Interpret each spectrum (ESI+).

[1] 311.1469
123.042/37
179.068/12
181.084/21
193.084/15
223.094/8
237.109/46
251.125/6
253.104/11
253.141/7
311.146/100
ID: Ion C14H24NaO6+, likely [M+Na]+ of C14H24O6; structure open. Estimated probability 0.96. Elutes at 4.8 min.
Peak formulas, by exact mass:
  179.068 = C8H12NaO3+ (C6H12O3 lost)
  181.084 = C8H14NaO3+ (C6H10O3 lost)
  193.084 = C9H14NaO3+ (C5H10O3 lost)
  223.094 = C10H16NaO4+ (C4H8O2 lost)
  237.109 = C11H18NaO4+ (C3H6O2 lost)
  251.125 = C12H20NaO4+ (C2H4O2 lost)
  253.104 = C11H18NaO5+ (C3H6O lost)
  253.141 = C12H22NaO4+ (C2H2O2 lost)
  311.146 = C14H24NaO6+ (precursor)

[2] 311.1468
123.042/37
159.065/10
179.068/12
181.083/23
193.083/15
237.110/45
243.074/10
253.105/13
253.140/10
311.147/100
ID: Ion C14H24NaO6+, likely [M+Na]+ of C14H24O6; structure open. Estimated probability 0.94. Elutes at 5.0 min.
Peak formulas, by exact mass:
  159.065 = C7H11O4+ (C7H13NaO2 lost)
  179.068 = C8H12NaO3+ (C6H12O3 lost)
  181.083 = C8H14NaO3+ (C6H10O3 lost)
  193.083 = C9H14NaO3+ (C5H10O3 lost)
  237.110 = C11H18NaO4+ (C3H6O2 lost)
  253.105 = C11H18NaO5+ (C3H6O lost)
  253.140 = C12H22NaO4+ (C2H2O2 lost)
  311.147 = C14H24NaO6+ (precursor)

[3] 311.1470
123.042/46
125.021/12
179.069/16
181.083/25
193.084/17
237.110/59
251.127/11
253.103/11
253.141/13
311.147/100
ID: Ion C14H24NaO6+, likely [M+Na]+ of C14H24O6; structure open. Estimated probability 0.96. Elutes at 5.4 min.
Peak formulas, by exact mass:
  125.021 = C4H6NaO3+ (C10H18O3 lost)
  179.069 = C8H12NaO3+ (C6H12O3 lost)
  181.083 = C8H14NaO3+ (C6H10O3 lost)
  193.084 = C9H14NaO3+ (C5H10O3 lost)
  237.110 = C11H18NaO4+ (C3H6O2 lost)
  253.141 = C12H22NaO4+ (C2H2O2 lost)
  311.147 = C14H24NaO6+ (precursor)

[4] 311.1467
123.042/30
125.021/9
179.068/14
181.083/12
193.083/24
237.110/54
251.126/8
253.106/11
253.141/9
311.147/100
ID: Ion C14H24NaO6+, likely [M+Na]+ of C14H24O6; structure open. Estimated probability 0.95. Elutes at 4.6 min.
Peak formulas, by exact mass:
  125.021 = C4H6NaO3+ (C10H18O3 lost)
  179.068 = C8H12NaO3+ (C6H12O3 lost)
  181.083 = C8H14NaO3+ (C6H10O3 lost)
  193.083 = C9H14NaO3+ (C5H10O3 lost)
  237.110 = C11H18NaO4+ (C3H6O2 lost)
  251.126 = C12H20NaO4+ (C2H4O2 lost)
  253.106 = C11H18NaO5+ (C3H6O lost)
  253.141 = C12H22NaO4+ (C2H2O2 lost)
  311.147 = C14H24NaO6+ (precursor)

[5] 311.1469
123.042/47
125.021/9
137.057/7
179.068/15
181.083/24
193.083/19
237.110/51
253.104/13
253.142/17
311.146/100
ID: Ion C14H24NaO6+, likely [M+Na]+ of C14H24O6; structure open. Estimated probability 0.95. Elutes at 5.3 min.
Peak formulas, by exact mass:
  125.021 = C4H6NaO3+ (C10H18O3 lost)
  137.057 = C6H10NaO2+ (C8H14O4 lost)
  179.068 = C8H12NaO3+ (C6H12O3 lost)
  181.083 = C8H14NaO3+ (C6H10O3 lost)
  193.083 = C9H14NaO3+ (C5H10O3 lost)
  237.110 = C11H18NaO4+ (C3H6O2 lost)
  253.142 = C12H22NaO4+ (C2H2O2 lost)
  311.146 = C14H24NaO6+ (precursor)

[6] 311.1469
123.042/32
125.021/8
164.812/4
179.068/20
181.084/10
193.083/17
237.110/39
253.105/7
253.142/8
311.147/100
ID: Ion C14H24NaO6+, likely [M+Na]+ of C14H24O6; structure open. Estimated probability 0.95. Elutes at 4.7 min.
Peak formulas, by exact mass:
  125.021 = C4H6NaO3+ (C10H18O3 lost)
  179.068 = C8H12NaO3+ (C6H12O3 lost)
  181.084 = C8H14NaO3+ (C6H10O3 lost)
  193.083 = C9H14NaO3+ (C5H10O3 lost)
  237.110 = C11H18NaO4+ (C3H6O2 lost)
  253.105 = C11H18NaO5+ (C3H6O lost)
  253.142 = C12H22NaO4+ (C2H2O2 lost)
  311.147 = C14H24NaO6+ (precursor)

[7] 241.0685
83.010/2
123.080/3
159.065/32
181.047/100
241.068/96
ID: [M+Na]+ of C9H14O6: triacetin, CC(=O)OCC(COC(C)=O)OC(C)=O. Estimated probability 0.91. Elutes at 5.1 min.
Structure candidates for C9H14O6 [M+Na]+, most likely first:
  0.91 triacetin, CC(=O)OCC(COC(C)=O)OC(C)=O
  0.09 not listed
Peak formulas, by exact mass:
  159.065 = C7H11O4+ (C2H3NaO2 lost)
  181.047 = C7H10NaO4+ (C2H4O2 lost)
  241.068 = C9H14NaO6+ (precursor)

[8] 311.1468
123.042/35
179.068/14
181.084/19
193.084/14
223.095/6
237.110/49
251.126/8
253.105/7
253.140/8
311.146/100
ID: Ion C14H24NaO6+, likely [M+Na]+ of C14H24O6; structure open. Estimated probability 0.96. Elutes at 4.9 min.
Peak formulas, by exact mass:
  179.068 = C8H12NaO3+ (C6H12O3 lost)
  181.084 = C8H14NaO3+ (C6H10O3 lost)
  193.084 = C9H14NaO3+ (C5H10O3 lost)
  223.095 = C10H16NaO4+ (C4H8O2 lost)
  237.110 = C11H18NaO4+ (C3H6O2 lost)
  251.126 = C12H20NaO4+ (C2H4O2 lost)
  253.105 = C11H18NaO5+ (C3H6O lost)
  253.140 = C12H22NaO4+ (C2H2O2 lost)
  311.146 = C14H24NaO6+ (precursor)

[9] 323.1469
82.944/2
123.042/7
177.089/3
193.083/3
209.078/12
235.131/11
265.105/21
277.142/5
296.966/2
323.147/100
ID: Ion C15H24NaO6+, likely [M+Na]+ of C15H24O6; structure open. Estimated probability 0.95. Elutes at 6.2 min.
Peak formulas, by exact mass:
  177.089 = C9H14NaO2+ (C6H10O4 lost)
  193.083 = C9H14NaO3+ (C6H10O3 lost)
  209.078 = C9H14NaO4+ (C6H10O2 lost)
  235.131 = C12H20NaO3+ (C3H4O3 lost)
  265.105 = C12H18NaO5+ (C3H6O lost)
  277.142 = C14H22NaO4+ (CH2O2 lost)
  323.147 = C15H24NaO6+ (precursor)

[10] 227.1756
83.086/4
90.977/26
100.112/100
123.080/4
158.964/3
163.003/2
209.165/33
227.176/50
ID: The ion is C12H23N2O2+. Estimated probability 1.00. Elutes at 4.7 min.
Peak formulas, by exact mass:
  100.112 = C6H14N+ (C6H9NO2 lost)
  209.165 = C12H21N2O+ (H2O lost)
  227.176 = C12H23N2O2+ (precursor)

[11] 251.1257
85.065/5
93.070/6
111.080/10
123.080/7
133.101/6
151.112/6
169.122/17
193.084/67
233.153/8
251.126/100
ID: Ion C12H20NaO4+, likely [M+Na]+ of C12H20O4; structure open. Estimated probability 0.95. Elutes at 6.4 min.
Peak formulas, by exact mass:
  85.065 = C5H9O+ (C7H11NaO3 lost)
  93.070 = C7H9+ (C5H11NaO4 lost)
  111.080 = C7H11O+ (C5H9NaO3 lost)
  133.101 = C10H13+ (C2H7NaO4 lost)
  151.112 = C10H15O+ (C2H5NaO3 lost)
  169.122 = C10H17O2+ (C2H3NaO2 lost)
  193.084 = C9H14NaO3+ (C3H6O lost)
  251.126 = C12H20NaO4+ (precursor)

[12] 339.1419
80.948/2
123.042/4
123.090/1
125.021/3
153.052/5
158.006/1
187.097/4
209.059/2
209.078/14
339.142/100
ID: Ion C15H24NaO7+, likely [M+Na]+ of C15H24O7; structure open. Estimated probability 0.94. Elutes at 5.1 min.
Peak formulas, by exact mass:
  125.021 = C4H6NaO3+
  153.052 = C6H10NaO3+ (C9H14O4 lost)
  187.097 = C9H15O4+ (C6H9NaO3 lost)
  209.078 = C9H14NaO4+ (C6H10O3 lost)
  339.142 = C15H24NaO7+ (precursor)

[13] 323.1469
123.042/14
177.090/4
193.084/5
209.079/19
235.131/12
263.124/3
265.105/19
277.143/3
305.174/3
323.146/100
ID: Ion C15H24NaO6+, likely [M+Na]+ of C15H24O6; structure open. Estimated probability 0.93. Elutes at 6.3 min.
Peak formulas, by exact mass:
  177.090 = C9H14NaO2+ (C6H10O4 lost)
  193.084 = C9H14NaO3+ (C6H10O3 lost)
  209.079 = C9H14NaO4+ (C6H10O2 lost)
  235.131 = C12H20NaO3+ (C3H4O3 lost)
  265.105 = C12H18NaO5+ (C3H6O lost)
  323.146 = C15H24NaO6+ (precursor)

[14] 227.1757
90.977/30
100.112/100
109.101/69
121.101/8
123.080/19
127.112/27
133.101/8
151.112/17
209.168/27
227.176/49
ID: Best ion formula, uncertain: C12H23N2O2+. Estimated probability 0.67. Elutes at 4.9 min.
Peak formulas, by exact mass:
  100.112 = C6H14N+ (C6H9NO2 lost)
  109.101 = C8H13+ (C4H10N2O2 lost)
  121.101 = C9H13+ (C3H10N2O2 lost)
  127.112 = C8H15O+ (C4H8N2O lost)
  133.101 = C10H13+ (C2H10N2O2 lost)
  151.112 = C10H15O+ (C2H8N2O lost)
  227.176 = C12H23N2O2+ (precursor)

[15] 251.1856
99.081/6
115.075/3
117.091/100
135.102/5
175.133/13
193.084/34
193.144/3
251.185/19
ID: Ion C12H27O5+, likely [M+H]+ of C12H26O5; structure open. Class: Organooxygen compounds. Estimated probability 0.99. Elutes at 4.6 min.
Structure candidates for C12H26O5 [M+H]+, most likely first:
  0.45 Tetrapropylene glycol, CC(O)COC(C)COC(C)COC(C)CO
  0.08 CC(O)COC(C)COCC(C)OCC(C)O
  0.07 CC(O)COCC(C)OC(C)COCC(C)O
  0.05 1-[2-[2-(2-hydroxypropoxy)propoxy]propoxy]propan-2-ol, CC(O)COCC(C)OCC(C)OCC(C)O
  0.03 CC(CO)OC(C)COCC(C)OC(C)CO (in silico)
  0.32 not listed
Peak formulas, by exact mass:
  99.081 = C6H11O+ (C6H16O4 lost)
  117.091 = C6H13O2+ (C6H14O3 lost)
  135.102 = C6H15O3+ (C6H12O2 lost)
  175.133 = C9H19O3+ (C3H8O2 lost)
  251.185 = C12H27O5+ (precursor)

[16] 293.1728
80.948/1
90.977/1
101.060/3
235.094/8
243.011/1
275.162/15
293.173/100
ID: The ion is C15H26NaO4+. Estimated probability 0.90. Elutes at 6.0 min.
Peak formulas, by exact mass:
  101.060 = C5H9O2+ (C10H17NaO2 lost)
  235.094 = C11H16NaO4+ (C4H10 lost)
  275.162 = C15H24NaO3+ (H2O lost)
  293.173 = C15H26NaO4+ (precursor)

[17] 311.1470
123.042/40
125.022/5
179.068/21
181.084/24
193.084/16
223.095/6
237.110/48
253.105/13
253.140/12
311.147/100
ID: Ion C14H24NaO6+, likely [M+Na]+ of C14H24O6; structure open. Estimated probability 0.96. Elutes at 5.4 min.
Peak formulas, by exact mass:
  125.022 = C4H6NaO3+ (C10H18O3 lost)
  179.068 = C8H12NaO3+ (C6H12O3 lost)
  181.084 = C8H14NaO3+ (C6H10O3 lost)
  193.084 = C9H14NaO3+ (C5H10O3 lost)
  223.095 = C10H16NaO4+ (C4H8O2 lost)
  237.110 = C11H18NaO4+ (C3H6O2 lost)
  253.105 = C11H18NaO5+ (C3H6O lost)
  311.147 = C14H24NaO6+ (precursor)

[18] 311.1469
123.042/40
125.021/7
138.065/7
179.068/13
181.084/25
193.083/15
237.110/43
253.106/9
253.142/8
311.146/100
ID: Ion C14H24NaO6+, likely [M+Na]+ of C14H24O6; structure open. Estimated probability 0.96. Elutes at 5.1 min.
Peak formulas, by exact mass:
  125.021 = C4H6NaO3+ (C10H18O3 lost)
  179.068 = C8H12NaO3+ (C6H12O3 lost)
  181.084 = C8H14NaO3+ (C6H10O3 lost)
  193.083 = C9H14NaO3+ (C5H10O3 lost)
  237.110 = C11H18NaO4+ (C3H6O2 lost)
  253.106 = C11H18NaO5+ (C3H6O lost)
  253.142 = C12H22NaO4+ (C2H2O2 lost)
  311.146 = C14H24NaO6+ (precursor)

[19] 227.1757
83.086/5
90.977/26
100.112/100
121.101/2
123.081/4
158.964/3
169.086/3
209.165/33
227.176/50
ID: The ion is C12H23N2O2+. Estimated probability 1.00. Elutes at 4.6 min.
Peak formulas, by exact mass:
  83.086 = C6H11+ (C6H12N2O2 lost)
  100.112 = C6H14N+ (C6H9NO2 lost)
  209.165 = C12H21N2O+ (H2O lost)
  227.176 = C12H23N2O2+ (precursor)

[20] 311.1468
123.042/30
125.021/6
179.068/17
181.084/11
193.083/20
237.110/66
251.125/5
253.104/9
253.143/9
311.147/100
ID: Ion C14H24NaO6+, likely [M+Na]+ of C14H24O6; structure open. Estimated probability 0.96. Elutes at 4.5 min.
Peak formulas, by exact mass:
  125.021 = C4H6NaO3+ (C10H18O3 lost)
  179.068 = C8H12NaO3+ (C6H12O3 lost)
  181.084 = C8H14NaO3+ (C6H10O3 lost)
  193.083 = C9H14NaO3+ (C5H10O3 lost)
  237.110 = C11H18NaO4+ (C3H6O2 lost)
  251.125 = C12H20NaO4+ (C2H4O2 lost)
  253.104 = C11H18NaO5+ (C3H6O lost)
  311.147 = C14H24NaO6+ (precursor)

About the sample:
Study organism: Coral
Acquired on: Q Exactive
Title: Coral Organelles
Keywords: Coral, non-targted metabolomics
